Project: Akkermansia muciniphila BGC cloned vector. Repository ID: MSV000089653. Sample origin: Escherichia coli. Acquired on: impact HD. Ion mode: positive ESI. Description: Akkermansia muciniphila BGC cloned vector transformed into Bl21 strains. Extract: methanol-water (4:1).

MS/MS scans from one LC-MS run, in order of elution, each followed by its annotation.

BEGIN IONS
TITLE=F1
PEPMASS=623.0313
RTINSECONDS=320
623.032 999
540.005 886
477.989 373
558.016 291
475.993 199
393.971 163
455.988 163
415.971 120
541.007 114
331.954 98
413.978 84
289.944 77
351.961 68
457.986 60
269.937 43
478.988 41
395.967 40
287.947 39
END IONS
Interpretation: Unknown.

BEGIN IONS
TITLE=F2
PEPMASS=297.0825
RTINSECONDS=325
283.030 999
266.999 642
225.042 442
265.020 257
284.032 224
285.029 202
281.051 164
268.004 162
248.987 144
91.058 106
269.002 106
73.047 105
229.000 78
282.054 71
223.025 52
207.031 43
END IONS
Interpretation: Unknown.

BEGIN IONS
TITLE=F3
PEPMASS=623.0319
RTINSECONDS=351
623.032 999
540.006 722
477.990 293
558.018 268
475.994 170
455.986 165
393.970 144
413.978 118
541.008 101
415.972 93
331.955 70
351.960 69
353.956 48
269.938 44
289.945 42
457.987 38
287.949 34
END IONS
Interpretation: Unknown.

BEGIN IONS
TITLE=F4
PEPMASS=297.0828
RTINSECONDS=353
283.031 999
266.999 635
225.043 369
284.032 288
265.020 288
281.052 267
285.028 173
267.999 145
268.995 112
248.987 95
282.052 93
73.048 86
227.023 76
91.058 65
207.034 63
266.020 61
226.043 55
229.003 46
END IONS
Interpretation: No annotation.

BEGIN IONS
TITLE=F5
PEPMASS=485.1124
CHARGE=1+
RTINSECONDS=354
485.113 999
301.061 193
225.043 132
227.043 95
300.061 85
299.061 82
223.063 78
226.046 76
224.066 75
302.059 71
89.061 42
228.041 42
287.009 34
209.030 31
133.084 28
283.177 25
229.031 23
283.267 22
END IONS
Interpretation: Composition C23H21F3N2NaO3S+; not identified further. This ion alone may not settle the call.

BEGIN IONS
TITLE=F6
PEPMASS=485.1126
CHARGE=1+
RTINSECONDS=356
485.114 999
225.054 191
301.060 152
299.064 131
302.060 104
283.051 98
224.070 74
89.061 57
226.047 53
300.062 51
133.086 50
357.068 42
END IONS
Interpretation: Composition C23H21F3N2NaO3S+; not identified further. This ion alone may not settle the call.

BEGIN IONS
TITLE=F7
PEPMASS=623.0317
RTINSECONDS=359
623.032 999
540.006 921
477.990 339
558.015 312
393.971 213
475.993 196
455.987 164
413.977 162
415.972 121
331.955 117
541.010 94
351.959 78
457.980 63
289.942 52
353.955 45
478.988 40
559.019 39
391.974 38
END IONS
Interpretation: Unknown.

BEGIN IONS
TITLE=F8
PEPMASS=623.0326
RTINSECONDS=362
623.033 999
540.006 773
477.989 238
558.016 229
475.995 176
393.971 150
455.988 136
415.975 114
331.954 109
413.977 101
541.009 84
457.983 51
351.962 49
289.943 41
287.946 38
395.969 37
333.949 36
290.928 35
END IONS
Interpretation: Unknown.

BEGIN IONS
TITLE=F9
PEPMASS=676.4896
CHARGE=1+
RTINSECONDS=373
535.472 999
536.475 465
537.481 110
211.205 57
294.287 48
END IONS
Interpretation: Lipid: PE 31:1 (C36H70NO8P, [M+H]+).

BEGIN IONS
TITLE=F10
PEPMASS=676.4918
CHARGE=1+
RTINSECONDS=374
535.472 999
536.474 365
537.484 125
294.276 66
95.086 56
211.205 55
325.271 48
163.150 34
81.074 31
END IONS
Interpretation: PE 31:1, C36H70NO8P, [M+H]+; phosphatidylethanolamine by its class-specific fragments.

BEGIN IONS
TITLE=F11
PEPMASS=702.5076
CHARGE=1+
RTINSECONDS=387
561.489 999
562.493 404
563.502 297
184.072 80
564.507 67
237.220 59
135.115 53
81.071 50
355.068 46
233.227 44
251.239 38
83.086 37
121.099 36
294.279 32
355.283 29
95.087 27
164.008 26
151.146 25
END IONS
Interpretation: Fragment formulas: 561.489 C36H65O4+, 81.071 C6H9+. Composition C38H73NO8P+; not identified further. Class: Glycerophospholipids.

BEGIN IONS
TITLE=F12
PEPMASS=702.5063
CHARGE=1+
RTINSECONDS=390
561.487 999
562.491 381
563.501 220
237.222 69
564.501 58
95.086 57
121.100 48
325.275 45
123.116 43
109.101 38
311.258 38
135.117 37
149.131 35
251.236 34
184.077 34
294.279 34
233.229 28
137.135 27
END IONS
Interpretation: Level 3: PE 33:2 | C38H72NO8P | [M+H]+.

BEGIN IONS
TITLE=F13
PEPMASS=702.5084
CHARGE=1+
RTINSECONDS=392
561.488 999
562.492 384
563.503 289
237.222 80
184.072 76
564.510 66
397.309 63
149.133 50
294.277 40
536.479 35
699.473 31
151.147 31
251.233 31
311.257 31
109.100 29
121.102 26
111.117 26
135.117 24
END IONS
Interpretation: Composition C38H73NO8P+; not identified further. Class: Glycerophospholipids.

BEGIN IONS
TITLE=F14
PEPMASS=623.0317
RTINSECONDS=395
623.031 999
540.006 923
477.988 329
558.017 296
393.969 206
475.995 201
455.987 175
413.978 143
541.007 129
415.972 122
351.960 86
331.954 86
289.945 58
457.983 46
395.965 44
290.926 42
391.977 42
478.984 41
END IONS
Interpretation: No annotation.

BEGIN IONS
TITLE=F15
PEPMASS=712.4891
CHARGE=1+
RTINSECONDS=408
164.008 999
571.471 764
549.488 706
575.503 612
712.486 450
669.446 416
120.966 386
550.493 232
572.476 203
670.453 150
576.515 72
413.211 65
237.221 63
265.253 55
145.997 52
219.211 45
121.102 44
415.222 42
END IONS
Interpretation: Likely formula C37H72NO8P ([M+Na]+, ion C37H72NNaO8P+). Class: Glycerophospholipids.

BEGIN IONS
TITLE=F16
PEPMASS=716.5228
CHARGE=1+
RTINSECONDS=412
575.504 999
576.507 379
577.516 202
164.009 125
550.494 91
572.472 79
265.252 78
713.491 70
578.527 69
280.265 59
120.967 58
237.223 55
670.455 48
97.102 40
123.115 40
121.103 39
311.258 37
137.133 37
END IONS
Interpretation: phosphatidylethanolamine; PE 34:2; C39H74NO8P; [M+H]+.

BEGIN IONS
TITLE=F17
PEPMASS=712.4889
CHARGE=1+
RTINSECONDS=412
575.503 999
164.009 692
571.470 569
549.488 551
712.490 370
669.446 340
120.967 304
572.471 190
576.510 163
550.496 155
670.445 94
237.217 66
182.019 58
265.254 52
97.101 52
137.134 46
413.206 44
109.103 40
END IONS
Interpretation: Assigned ions: 670.445 C34H66NNaO8P+, 669.446 C35H67NaO8P+, 575.503 C35H68NaO4+, 571.470 C35H64NaO4+, 182.019 C2H10NNaO5P+, 164.009 C2H8NNaO4P+. Likely formula C37H72NO8P ([M+Na]+, ion C37H72NNaO8P+). Class: Glycerophospholipids.

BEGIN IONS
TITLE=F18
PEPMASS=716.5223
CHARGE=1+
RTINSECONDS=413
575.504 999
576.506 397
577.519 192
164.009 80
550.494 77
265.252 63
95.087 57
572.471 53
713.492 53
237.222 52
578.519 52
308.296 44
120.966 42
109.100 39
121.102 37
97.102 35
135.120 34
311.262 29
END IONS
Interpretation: Peaks explained: 577.519 C37H69O4+, 575.504 C37H67O4+, 95.087 C7H11+. Fragments are those of a phosphatidylethanolamine. Mass fits PE 34:2, C39H74NO8P, as [M+H]+.

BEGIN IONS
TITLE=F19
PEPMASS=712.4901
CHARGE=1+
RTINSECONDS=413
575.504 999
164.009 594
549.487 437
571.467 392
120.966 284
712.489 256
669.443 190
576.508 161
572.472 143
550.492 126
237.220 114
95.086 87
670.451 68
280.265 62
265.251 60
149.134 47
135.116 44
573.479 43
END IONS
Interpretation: Likely formula C37H72NO8P ([M+Na]+, ion C37H72NNaO8P+). Class: Glycerophospholipids.

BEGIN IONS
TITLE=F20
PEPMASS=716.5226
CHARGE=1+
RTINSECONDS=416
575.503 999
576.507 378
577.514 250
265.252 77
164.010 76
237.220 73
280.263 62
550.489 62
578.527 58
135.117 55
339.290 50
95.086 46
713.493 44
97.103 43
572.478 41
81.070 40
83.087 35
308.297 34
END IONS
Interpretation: Main product ions: 339.290 C21H39O3+, 135.117 C10H15+, 95.086 C7H11+. [M+H]+ of PE 34:2, C39H74NO8P (rule-based lipid annotation).

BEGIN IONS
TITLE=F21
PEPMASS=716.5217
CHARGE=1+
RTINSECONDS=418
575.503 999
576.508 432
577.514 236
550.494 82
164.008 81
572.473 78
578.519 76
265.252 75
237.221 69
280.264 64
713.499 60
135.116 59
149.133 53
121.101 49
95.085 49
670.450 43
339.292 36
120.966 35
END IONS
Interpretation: Fragments: 575.503 C37H67O4+, 280.264 C18H34NO+, 237.221 C16H29O+. Level 3: PE 34:2 | C39H74NO8P | [M+H]+. Only the total of carbons and double bonds is known.

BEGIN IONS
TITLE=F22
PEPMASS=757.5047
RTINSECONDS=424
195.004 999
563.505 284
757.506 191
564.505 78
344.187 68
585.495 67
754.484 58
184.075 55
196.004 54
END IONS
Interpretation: No annotation.

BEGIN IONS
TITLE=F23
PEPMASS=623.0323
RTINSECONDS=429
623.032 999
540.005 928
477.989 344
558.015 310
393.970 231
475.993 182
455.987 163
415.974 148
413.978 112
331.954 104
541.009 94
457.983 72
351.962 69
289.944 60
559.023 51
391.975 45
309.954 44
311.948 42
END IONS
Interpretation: Unknown.

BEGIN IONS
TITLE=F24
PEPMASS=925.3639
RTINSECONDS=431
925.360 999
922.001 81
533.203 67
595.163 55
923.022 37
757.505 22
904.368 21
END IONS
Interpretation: Unassigned.

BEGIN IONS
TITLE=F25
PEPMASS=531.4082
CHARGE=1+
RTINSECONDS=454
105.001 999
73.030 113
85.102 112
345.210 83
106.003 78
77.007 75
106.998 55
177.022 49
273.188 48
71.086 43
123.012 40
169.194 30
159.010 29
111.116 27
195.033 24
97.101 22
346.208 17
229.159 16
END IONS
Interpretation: Peaks explained: 345.210 C18H33O4S+, 105.001 C3H5O2S+. Likely formula C30H58O5S ([M+H]+, ion C30H59O5S+). Class: Carboxylic acids and derivatives.
Structure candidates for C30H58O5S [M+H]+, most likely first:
  Didodecyl 3,3'-sulphinylbispropionate, CCCCCCCCCCCCOC(=O)CC[S+]([O-])CCC(=O)OCCCCCCCCCCCC (0.44)
  CCCCCCCCCCCCOC(=O)CCSCCC(=O)OCCCCCCC(O)CCCCC (0.04)
  CCCCCCCCCCCCOC(=O)CCSCC(O)C(=O)OCCCCCCCCCCCC (0.03)
  CCCCCCCCCCCCOC(=O)CCSCCC(=O)OCCCCCCCCCCCCO (in silico) (0.03)
  not listed (0.46)

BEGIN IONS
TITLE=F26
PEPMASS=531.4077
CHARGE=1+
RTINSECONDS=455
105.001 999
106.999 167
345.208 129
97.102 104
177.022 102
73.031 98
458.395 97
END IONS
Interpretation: Peaks explained: 177.022 C6H9O4S+, 105.001 C3H5O2S+, 97.102 C7H13+. Likely formula C30H58O5S ([M+H]+, ion C30H59O5S+). Class: Carboxylic acids and derivatives.
Structure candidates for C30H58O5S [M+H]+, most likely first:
  Didodecyl 3,3'-sulphinylbispropionate, CCCCCCCCCCCCOC(=O)CC[S+]([O-])CCC(=O)OCCCCCCCCCCCC (0.44)
  CCCCCCCCCCCCOC(=O)CCSCCC(=O)OCCCCCCC(O)CCCCC (0.04)
  CCCCCCCCCCCCOC(=O)CCSCC(O)C(=O)OCCCCCCCCCCCC (0.03)
  CCCCCCCCCCCCOC(=O)CCSCCC(=O)OCCCCCCCCCCCCO (in silico) (0.03)
  not listed (0.46)
